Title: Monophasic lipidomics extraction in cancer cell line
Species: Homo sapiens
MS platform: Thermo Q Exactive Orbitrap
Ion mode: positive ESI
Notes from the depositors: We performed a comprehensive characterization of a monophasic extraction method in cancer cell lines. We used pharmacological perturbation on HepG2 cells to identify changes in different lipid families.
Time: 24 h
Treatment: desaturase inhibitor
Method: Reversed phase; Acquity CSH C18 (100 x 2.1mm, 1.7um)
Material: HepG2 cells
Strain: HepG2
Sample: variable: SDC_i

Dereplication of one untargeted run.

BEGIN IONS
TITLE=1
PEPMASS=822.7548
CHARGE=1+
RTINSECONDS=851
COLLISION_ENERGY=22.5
57.0701 43 C4H9+
61.0542 52
69.0700 28
71.0856 51 C5H11+
81.0699 52 C6H9+
83.0854 54 C6H11+
85.1011 36
95.0855 101 C7H11+
97.1012 48 C7H13+
109.1011 64 C8H13+
111.1169 28
123.1167 38
137.1323 20
211.2057 76 C14H27O+
239.2368 61 C16H31O+
265.2525 67 C18H33O+
521.4578 21
523.4720 998 C33H63O4+
549.4877 999 C35H65O4+
551.5029 89 C35H67O4+
563.5035 24
577.5187 943 C37H69O4+
END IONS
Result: triacylglycerol; TG 48:1; C51H96O6; [M+NH4]+. Sum composition; the individual chains are not resolved.

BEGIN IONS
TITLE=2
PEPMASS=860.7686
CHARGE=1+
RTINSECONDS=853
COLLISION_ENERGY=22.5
71.0856 105 C5H11+
81.0699 269 C6H9+
83.0857 98 C6H11+
85.1012 76 C6H13+
95.0855 257 C7H11+
97.1014 80 C7H13+
107.0857 67 C8H11+
109.1012 93 C8H13+
121.1011 93 C9H13+
123.1168 76 C9H15+
135.1169 208 C10H15+
264.2684 70 C18H34N+
311.2593 90 C19H35O3+
313.2728 304 C19H37O3+
325.2725 81 C20H37O3+
537.4860 324 C34H65O4+
549.4873 405 C35H65O4+
561.4885 999 C36H65O4+
563.5060 681 C36H67O4+
565.5161 90 C36H69O4+
575.5048 534 C37H67O4+
577.5176 301 C37H69O4+
587.5033 729 C38H67O4+
589.5191 614 C38H69O4+
591.5354 199 C38H71O4+
601.5187 96 C39H69O4+
603.5314 90 C39H71O4+
604.5994 96 C40H78NO2+
END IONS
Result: triacylglycerol; TG 51:3; C54H98O6; [M+NH4]+. Only the total of carbons and double bonds is known.

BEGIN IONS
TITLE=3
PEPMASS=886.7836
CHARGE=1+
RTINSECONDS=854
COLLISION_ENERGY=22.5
67.0546 101 C5H7+
71.0855 97 C5H11+
80.0495 98 C5H6N+
81.0699 435 C6H9+
83.0857 296 C6H11+
95.0854 351 C7H11+
97.1012 152 C7H13+
109.1013 271 C8H13+
121.1012 320 C9H13+
135.1165 147 C10H15+
262.2528 100 C18H32N+
313.2730 151 C19H37O3+
327.2907 118 C20H39O3+
337.2754 111 C21H37O3+
339.2887 375 C21H39O3+
549.4846 324 C35H65O4+
561.4901 105 C36H65O4+
563.5042 755 C36H67O4+
575.5048 571 C37H67O4+
577.5173 167 C37H69O4+
587.5026 999 C38H67O4+
589.5167 991 C38H69O4+
591.5385 100
599.5073 95
601.5232 514
603.5337 377 C39H71O4+
613.5185 697 C40H69O4+
615.5312 433 C40H71O4+
END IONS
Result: Level 3: TG 53:4 | C56H100O6 | [M+NH4]+.

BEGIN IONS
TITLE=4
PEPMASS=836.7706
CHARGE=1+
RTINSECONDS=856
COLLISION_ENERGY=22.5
95.0854 68 C7H11+
400.7236 66
428.6971 65
537.4869 999 C34H65O4+
549.4874 659 C35H65O4+
563.5060 653 C36H67O4+
565.5229 82
577.5173 633 C37H69O4+
591.5352 585 C38H71O4+
END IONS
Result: Lipid: TG 49:1 (C52H98O6, [M+NH4]+).

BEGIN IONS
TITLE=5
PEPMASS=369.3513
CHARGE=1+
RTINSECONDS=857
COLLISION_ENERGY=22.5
71.0858 36 C5H11+
81.0698 108 C6H9+
83.0854 35 C6H11+
95.0855 80 C7H11+
97.1012 46 C7H13+
109.1011 75 C8H13+
111.1166 41 C8H15+
121.1011 30 C9H13+
123.1169 36 C9H15+
135.1168 107 C10H15+
147.1167 125 C11H15+
149.1326 102 C11H17+
161.1324 213 C12H17+
163.1483 40 C12H19+
175.1483 75 C13H19+
189.1636 52 C14H21+
203.1797 65 C15H23+
207.2110 31 C15H27+
215.1789 66 C16H23+
217.1952 38 C16H25+
219.2114 28 C16H27+
233.2260 53 C17H29+
243.2099 56 C18H27+
257.2267 50 C19H29+
259.2416 40 C19H31+
273.2573 20 C20H33+ (loss of C7H12)
287.2726 42 C21H35+ (loss of C6H10)
369.3513 999 C27H45+ precursor
END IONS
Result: The ion is C27H45+. Estimated probability 1.00.

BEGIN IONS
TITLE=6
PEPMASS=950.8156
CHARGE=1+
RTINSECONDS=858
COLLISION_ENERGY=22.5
67.0546 141 C5H7+
69.0701 93 C5H9+
79.0544 56 C6H7+
81.0700 270 C6H9+
83.0857 120 C6H11+
93.0703 136 C7H9+
95.0856 226 C7H11+
97.1015 113 C7H13+
105.0704 98 C8H9+
109.1017 140 C8H13+
121.1010 208 C9H13+
123.1171 89 C9H15+
131.0860 120 C10H11+
133.1020 93 C10H13+
135.1167 163 C10H15+
145.1018 92 C11H13+
149.1333 104 C11H17+
173.1328 91 C13H17+
241.1950 112 C18H25+
265.2534 128 C18H33O+
313.2749 109 C19H37O3+
339.2947 259
577.5193 999 C37H69O4+
603.5327 388 C39H71O4+
649.5167 123 C43H69O4+
651.5353 583 C43H71O4+
677.5535 303 C45H73O4+
679.5604 89
END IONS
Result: Level 3: TG 58:7 | C61H104O6 | [M+NH4]+. Sum composition; the individual chains are not resolved.

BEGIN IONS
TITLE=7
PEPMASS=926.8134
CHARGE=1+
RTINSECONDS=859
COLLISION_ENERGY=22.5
67.0542 49 C5H7+
69.0700 38
81.0699 79 C6H9+
83.0854 47 C6H11+
93.0700 35
95.0855 111 C7H11+
97.1013 48 C7H13+
107.0856 38
109.1012 73 C8H13+
111.1168 27
121.1011 72 C9H13+
123.1171 38
135.1170 52 C10H15+
137.1330 27
149.1327 35
163.1479 37
191.1800 28
265.2522 81 C18H33O+
271.2415 73 C20H31+
289.2518 130 C20H33O+
339.2898 94 C21H39O3+
345.2789 36
575.5048 37
601.5192 136 C39H69O4+
603.5342 460 C39H71O4+
627.5344 999 C41H71O4+
629.5500 160 C41H73O4+
655.5628 33
END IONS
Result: Lipid: TG 56:5 (C59H104O6, [M+NH4]+).

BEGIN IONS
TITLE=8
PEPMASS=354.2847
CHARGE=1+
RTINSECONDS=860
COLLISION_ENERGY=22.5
59.0494 74 C3H7O+
87.0439 24
103.0753 999 C5H11O2+
119.0704 51 C5H11O3+
163.1331 46 C8H19O3+
175.1326 78 C9H19O3+
END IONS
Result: C17H40NO6+; most likely C17H36O6 as [M+NH4]+. No structure assigned. Estimated probability 0.94.
Structure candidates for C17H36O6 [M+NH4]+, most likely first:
  CCCCOCCOCCOCOCCOCCOCCCC (0.24)
  something else (0.76)

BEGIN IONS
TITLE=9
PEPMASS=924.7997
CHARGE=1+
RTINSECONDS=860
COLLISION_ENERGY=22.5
67.0544 72 C5H7+
69.0701 57 C5H9+
71.0857 80 C5H11+
81.0699 221 C6H9+
85.1012 61 C6H13+
93.0699 72 C7H9+
95.0852 346 C7H11+
97.1012 54 C7H13+
107.0854 98 C8H11+
109.1012 57 C8H13+
117.0697 54 C9H9+
121.1011 88 C9H13+
123.1167 66 C9H15+
201.1656 55
203.1788 57 C15H23+
205.1957 74 C15H25+
265.2523 82 C18H33O+
313.2739 99 C19H37O3+
339.2896 166 C21H39O3+
341.3055 155 C21H41O3+
577.5182 999 C37H69O4+
579.5375 145
601.5154 162 C39H69O4+
603.5349 149 C39H71O4+
605.5491 233 C39H73O4+
623.5072 77
625.5188 451 C41H69O4+
651.5298 276
END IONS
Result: triacylglycerol; TG 56:6; C59H102O6; [M+NH4]+. Sum composition; the individual chains are not resolved.

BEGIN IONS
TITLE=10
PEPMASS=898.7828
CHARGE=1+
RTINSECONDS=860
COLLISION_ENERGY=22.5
67.0544 79 C5H7+
81.0695 123 C6H9+
95.0855 116 C7H11+
105.0708 97 C8H9+
133.0995 107
213.8777 104
239.2355 131 C16H31O+
250.2528 207 C17H32N+
264.2680 189 C18H34N+
313.2758 159 C22H35N+•
357.8310 130
551.5010 999 C35H67O4+
554.4993 108
577.5176 495 C37H69O4+
579.5388 114 C40H69NO+•
599.5086 132
625.5216 761 C41H69O4+
820.6807 138
843.9716 118
END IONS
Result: The ion is C57H104NO6+. Likely class: Glycerolipids. Estimated probability 1.00.

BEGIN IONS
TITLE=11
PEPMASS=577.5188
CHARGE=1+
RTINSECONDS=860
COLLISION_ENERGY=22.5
57.0701 64 C4H9+
67.0544 24 C5H7+
69.0701 29 C5H9+
71.0857 36 C5H11+
81.0698 115 C6H9+
83.0854 46 C6H11+
85.1012 40 C6H13+
95.0856 122 C7H11+
97.1012 48 C7H13+
109.1012 106 C8H13+
121.1011 41 C9H13+
123.1167 36 C9H15+
135.1160 46 C10H15+
137.1324 54 C10H17+
153.1281 26 C10H17O+
166.9326 26
239.2372 48 C16H31O+
265.2547 34
577.5178 999 C37H69O4+ precursor
END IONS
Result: The ion is C37H69O4+. Estimated probability 1.00.

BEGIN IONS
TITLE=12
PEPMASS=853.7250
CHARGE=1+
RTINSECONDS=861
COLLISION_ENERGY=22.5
94.8598 44
549.4908 17 C35H65O4+
551.5001 7
569.4565 5 C35H62NaO4+
571.4698 34
573.4829 8 C35H66NaO4+
575.5079 31
577.5165 20
597.4854 46 C37H66NaO4+
599.4988 30 C37H68NaO4+
710.5924 5
853.7250 999 C53H98NaO6+ precursor
END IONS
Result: C53H98NaO6+; most likely C53H98O6 as [M+Na]+. No structure assigned. Likely class: Glycerolipids. Estimated probability 0.95.

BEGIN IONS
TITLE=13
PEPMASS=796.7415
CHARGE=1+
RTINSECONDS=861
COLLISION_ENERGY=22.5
77.8812 106
80.9272 104
467.8959 111
474.5373 122
498.9807 115
523.4689 999 C33H63O4+
537.4876 123 C34H65O4+
551.5006 498 C35H67O4+
665.8570 137
END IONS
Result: triacylglycerol; TG 46:0; C49H94O6; [M+NH4]+. Sum composition; the individual chains are not resolved.

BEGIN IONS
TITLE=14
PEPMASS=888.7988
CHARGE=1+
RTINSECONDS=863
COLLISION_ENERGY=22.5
67.0544 24
69.0701 25
81.0699 40
83.0855 36
95.0855 50 C7H11+
97.1012 34
109.1012 38
121.1012 30
123.1167 20
135.1168 37
251.2363 33
265.2524 73 C18H33O+
339.2891 38
575.5034 118 C37H67O4+
589.5189 999 C38H69O4+
591.5347 75 C38H71O4+
601.5181 66 C39H69O4+
603.5343 422 C39H71O4+
617.5507 103 C40H73O4+
END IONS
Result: Lipid: TG 53:3 (C56H102O6, [M+NH4]+). Only the total of carbons and double bonds is known.

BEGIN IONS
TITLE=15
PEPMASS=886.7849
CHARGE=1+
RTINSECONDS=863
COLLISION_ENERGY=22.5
83.0858 133 C6H11+
101.8641 102
111.1169 117 C8H15+
112.0805 125
119.0856 122 C9H11+
121.1016 225 C9H13+
157.1012 130 C12H13+
173.1332 110 C13H17+
189.1636 106 C14H21+
203.1797 427 C15H23+
256.2131 115
286.8093 120
287.2371 169 C20H31O+
299.2229 116 C17H31O4+
313.2744 158 C19H37O3+
341.3034 125 C21H41O3+
410.3438 132 C28H44NO+
563.5070 264
565.5197 999 C36H69O4+
577.5176 439 C37H69O4+
585.4878 148 C38H65O4+
589.5311 155
613.5142 447
620.5240 128 C38H70NO5+
632.6348 173 C42H82NO2+
695.8972 128
763.5435 147
END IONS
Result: C56H104NO6+; most likely C56H100O6 as [M+NH4]+. No structure assigned. Likely class: Glycerolipids. Estimated probability 0.95.

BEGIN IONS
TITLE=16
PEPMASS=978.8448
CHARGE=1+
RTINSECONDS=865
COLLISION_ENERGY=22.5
69.0700 27
81.0700 56 C6H9+
83.0856 46 C6H11+
93.0701 41 C7H9+
95.0855 183 C7H11+
97.1014 63 C7H13+
107.0856 39
109.1013 129 C8H13+
121.1014 138 C9H13+
123.1169 41 C9H15+
135.1167 66 C10H15+
141.8767 27
157.1019 34
159.1172 28
201.1654 41
265.2526 117 C18H33O+
265.8976 30
339.2896 44 C21H39O3+
341.2849 184 C24H37O+
397.3080 35
525.9742 29
557.3438 30
575.4997 32
603.5345 647 C39H71O4+
679.4550 46
679.5657 999 C45H75O4+
707.6010 51 C47H79O4+
733.5413 29
END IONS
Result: [M+NH4]+ of TG 60:7, C63H108O6 (rule-based lipid annotation).

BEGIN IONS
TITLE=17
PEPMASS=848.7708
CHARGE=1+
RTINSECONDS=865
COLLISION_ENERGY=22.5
61.0537 60
63.9444 40
71.0848 49 C5H11+
81.0690 81 C6H9+
83.0846 60 C6H11+
95.0854 87 C7H11+
97.1012 42 C7H13+
109.1012 79 C8H13+
121.1012 85 C9H13+
123.1167 72 C9H15+
135.1167 56 C10H15+
137.1324 37
219.2104 50 C16H27+
237.2210 72 C16H29O+
239.2370 81 C16H31O+
245.2260 43 C18H29+
265.2524 70 C18H33O+
311.2577 59 C19H35O3+
313.2734 287 C19H37O3+
339.2892 44 C21H39O3+
547.4728 115 C35H63O4+
549.4875 999 C35H65O4+
551.5035 411 C35H67O4+
575.5033 719 C37H67O4+
577.5189 899 C37H69O4+
579.5344 51 C37H71O4+
603.5318 63 C39H71O4+
605.5506 70 C39H73O4+
END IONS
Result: Level 3: TG 50:2 | C53H98O6 | [M+NH4]+.

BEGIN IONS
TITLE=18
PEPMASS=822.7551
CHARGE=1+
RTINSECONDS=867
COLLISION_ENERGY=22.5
57.0703 29
61.0542 29
71.0856 29
81.8818 21
83.0854 22
95.0855 75 C7H11+
109.1017 23
137.1328 26
161.8804 23
211.2055 29
237.2207 37
239.2373 85 C16H31O+
313.2742 51 C19H37O3+
362.3937 21
472.5037 22
521.4547 137 C33H61O4+
523.4720 416 C33H63O4+
549.4879 999 C35H65O4+
551.5042 598 C35H67O4+
577.5183 430 C37H69O4+
579.5301 95
609.0554 23
615.8994 24
751.8186 23
760.6945 25
END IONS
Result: Lipid: TG 48:1 (C51H96O6, [M+NH4]+). Only the total of carbons and double bonds is known.

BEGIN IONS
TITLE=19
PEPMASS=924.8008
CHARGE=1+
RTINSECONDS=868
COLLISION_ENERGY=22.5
71.9459 57
73.0044 56
95.0854 100 C7H11+
101.9597 65
142.0368 64
320.0652 73
465.2724 77
579.5336 999 C37H71O4+
623.5009 117 C41H67O4+
651.5322 284 C43H71O4+
687.6105 84
697.4512 72
END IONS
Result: Level 3: TG 56:6 | C59H102O6 | [M+NH4]+. Sum composition; the individual chains are not resolved.

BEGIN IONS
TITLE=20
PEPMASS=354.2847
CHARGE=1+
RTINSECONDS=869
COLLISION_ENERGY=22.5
59.0494 81 C3H7O+
87.0442 57 C4H7O2+
103.0754 999 C5H11O2+
119.0701 44 C5H11O3+
175.1327 53 C9H19O3+
END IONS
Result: C17H40NO6+; most likely C17H36O6 as [M+NH4]+. No structure assigned. Estimated probability 0.94.
Structure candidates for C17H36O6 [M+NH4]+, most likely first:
  CCCCOCCOCCOCOCCOCCOCCCC (0.24)
  something else (0.76)
